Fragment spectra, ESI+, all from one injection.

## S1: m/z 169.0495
peak_list = [(81.0702, 18, "C6H9+ loss of C2O4"), (95.0854, 21), (109.0284, 38, "C6H5O2+ loss of C2H4O2"), (111.0441, 30, "C6H7O2+ loss of C2H2O2"), (114.0550, 66), (123.0804, 23), (126.0313, 20, "C6H6O3+•"), (141.0546, 100, "C7H9O3+ loss of CO"), (144.9974, 29), (169.0496, 58, "C8H9O4+ precursor")]
Best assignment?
Ion C8H9O4+, likely [M+H]+ of C8H8O4; structure open. RT 0.5 min.
Possible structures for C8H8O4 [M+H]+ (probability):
- 9% 2,6-Dimethoxyquinone, COC1=CC(=O)C=C(OC)C1=O
- 4% 2,5-Dimethoxy-1,4-benzoquinone, COC1=CC(=O)C(OC)=CC1=O
- 87% none of these

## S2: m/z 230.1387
peak_list = [(59.0496, 9, "C3H7O+"), (84.9597, 8), (99.0440, 16, "C5H7O2+"), (101.0597, 100, "C5H9O2+"), (109.1010, 10, "C8H13+"), (125.0599, 9, "C7H9O2+"), (170.1179, 10, "C9H16NO2+ loss of C2H4O2"), (198.1125, 27, "C10H16NO3+ loss of CH4O"), (212.0706, 7), (230.1387, 87, "C11H20NO4+ precursor")]
Annotation?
Ion formula C11H20NO4+; adduct and structure open. RT 0.5 min.

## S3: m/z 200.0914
peak_list = [(74.0967, 8), (86.0601, 7, "C4H8NO+"), (87.0441, 9, "C4H7O2+"), (98.0600, 11, "C5H8NO+"), (126.0914, 79, "C7H12NO+ loss of C2H2O3"), (127.0950, 7), (128.9507, 10), (146.9615, 7), (154.0863, 100, "C8H12NO2+ loss of CH2O2"), (155.0897, 10)]
Best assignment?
Tentative composition C9H14NO4+. RT 0.6 min.

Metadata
Source: Homo sapiens
Acquired on: Q Exactive
Method: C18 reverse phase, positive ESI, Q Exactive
Extract: ethanol-water (9:1)
Run type: standard
